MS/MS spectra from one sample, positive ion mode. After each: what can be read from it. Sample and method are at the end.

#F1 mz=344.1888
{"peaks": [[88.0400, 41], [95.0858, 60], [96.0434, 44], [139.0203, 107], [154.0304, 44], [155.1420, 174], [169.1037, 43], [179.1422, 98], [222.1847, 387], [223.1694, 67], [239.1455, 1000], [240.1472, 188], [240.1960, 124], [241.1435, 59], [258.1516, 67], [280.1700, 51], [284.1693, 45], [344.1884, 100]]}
Best ion formula, uncertain: C17H30NO4S+. Estimated probability 0.57. RT = 306 s.
Annotated peaks: 344.1884 C17H30NO4S+ precursor; 258.1516 C13H24NO2S+; 241.1435 C13H21O4+; 240.1960 C14H26NO2+; 239.1455 C14H23OS+; 223.1694 C14H23O2+; 222.1847 C14H24NO+; 179.1422 C12H19O+; 169.1037 C10H17S+; 155.1420 C10H19O+; 139.0203 C7H7OS+; 96.0434 C5H6NO+; 95.0858 C7H11+

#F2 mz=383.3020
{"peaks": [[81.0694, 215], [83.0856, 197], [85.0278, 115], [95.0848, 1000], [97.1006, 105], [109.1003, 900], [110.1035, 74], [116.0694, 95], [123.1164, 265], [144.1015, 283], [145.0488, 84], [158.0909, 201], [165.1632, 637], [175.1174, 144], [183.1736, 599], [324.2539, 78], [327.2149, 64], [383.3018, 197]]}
Formula only (level 4): C20H38N4O3, [M+H]+. RT = 322 s.
Annotated peaks: 383.3018 C20H39N4O3+ precursor; 183.1736 C12H23O+; 175.1174 C6H15N4O2+; 165.1632 C12H21+; 158.0909 C6H12N3O2+; 144.1015 C7H14NO2+; 123.1164 C9H15+; 116.0694 C5H10NO2+; 109.1003 C8H13+; 97.1006 C7H13+; 95.0848 C7H11+; 85.0278 C4H5O2+; 83.0856 C6H11+; 81.0694 C6H9+

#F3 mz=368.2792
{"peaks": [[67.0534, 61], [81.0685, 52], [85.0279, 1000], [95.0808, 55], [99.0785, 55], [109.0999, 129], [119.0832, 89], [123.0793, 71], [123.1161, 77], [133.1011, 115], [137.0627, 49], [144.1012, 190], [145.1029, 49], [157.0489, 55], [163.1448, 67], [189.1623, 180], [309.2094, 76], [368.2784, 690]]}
Ion formula C21H38NO4+; adduct and structure open. Likely class: Fatty Acyls. Estimated probability 1.00. RT = 333 s.
Annotated peaks: 368.2784 C21H38NO4+ precursor; 189.1623 C14H21+; 157.0489 C7H9O4+; 144.1012 C7H14NO2+; 133.1011 C10H13+; 123.1161 C9H15+; 123.0793 C8H11O+; 109.0999 C8H13+; 85.0279 C4H5O2+; 67.0534 C5H7+

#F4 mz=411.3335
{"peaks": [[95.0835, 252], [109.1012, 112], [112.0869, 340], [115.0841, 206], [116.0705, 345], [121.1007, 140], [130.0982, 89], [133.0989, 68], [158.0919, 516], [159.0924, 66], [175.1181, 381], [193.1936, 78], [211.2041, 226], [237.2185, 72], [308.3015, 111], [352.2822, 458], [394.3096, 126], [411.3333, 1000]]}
Likely formula C22H42N4O3 ([M+H]+, ion C22H43N4O3+). Likely class: Carboxylic acids and derivatives. Estimated probability 0.95. RT = 356 s.
Annotated peaks: 411.3333 C22H43N4O3+ precursor; 352.2822 C21H38NO3+; 211.2041 C14H27O+; 193.1936 C14H25+; 175.1181 C6H15N4O2+; 158.0919 C6H12N3O2+; 121.1007 C9H13+; 116.0705 C5H10NO2+; 112.0869 C5H10N3+; 109.1012 C8H13+

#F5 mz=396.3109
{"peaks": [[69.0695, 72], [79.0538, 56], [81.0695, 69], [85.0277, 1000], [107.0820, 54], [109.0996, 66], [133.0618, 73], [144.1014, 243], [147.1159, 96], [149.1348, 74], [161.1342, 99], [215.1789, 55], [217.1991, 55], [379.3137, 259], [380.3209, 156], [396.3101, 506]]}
Ion formula C23H42NO4+; adduct and structure open. Estimated probability 1.00. RT = 365 s.
Annotated peaks: 396.3101 C23H42NO4+ precursor; 215.1789 C16H23+; 147.1159 C11H15+; 144.1014 C7H14NO2+; 85.0277 C4H5O2+; 81.0695 C6H9+; 79.0538 C6H7+; 69.0695 C5H9+

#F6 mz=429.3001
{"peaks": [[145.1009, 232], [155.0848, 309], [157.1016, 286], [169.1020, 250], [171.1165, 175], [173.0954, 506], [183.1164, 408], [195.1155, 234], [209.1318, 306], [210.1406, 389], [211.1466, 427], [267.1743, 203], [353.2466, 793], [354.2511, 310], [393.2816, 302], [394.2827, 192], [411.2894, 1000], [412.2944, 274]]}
Ion formula C27H41O4+; adduct and structure open. Likely class: Steroids and steroid derivatives. Estimated probability 1.00. RT = 385 s.
Annotated peaks: 411.2894 C27H39O3+; 353.2466 C24H33O2+; 267.1743 C19H23O+; 211.1466 C16H19+; 210.1406 C16H18+•; 209.1318 C16H17+; 195.1155 C15H15+; 183.1164 C14H15+; 173.0954 C12H13O+; 171.1165 C13H15+; 155.0848 C12H11+; 145.1009 C11H13+

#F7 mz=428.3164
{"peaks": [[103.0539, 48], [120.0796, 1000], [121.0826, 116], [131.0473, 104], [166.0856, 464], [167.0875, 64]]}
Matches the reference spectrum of FA 18:2 amide of phenylalanine: C27H41NO3, ion [M+H]+. RT = 485 s.
Annotated peaks: 166.0856 C9H12NO2+; 120.0796 C8H10N+; 103.0539 C8H7+

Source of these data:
Organism or sample type: Acinonyx jubatus
Mass spectrometer: maXis
Study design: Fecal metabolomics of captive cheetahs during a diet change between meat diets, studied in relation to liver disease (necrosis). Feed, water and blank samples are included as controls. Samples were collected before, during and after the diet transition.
Material: feces
Method: C18 positive ESI maXis
Health: healthy
Dataset: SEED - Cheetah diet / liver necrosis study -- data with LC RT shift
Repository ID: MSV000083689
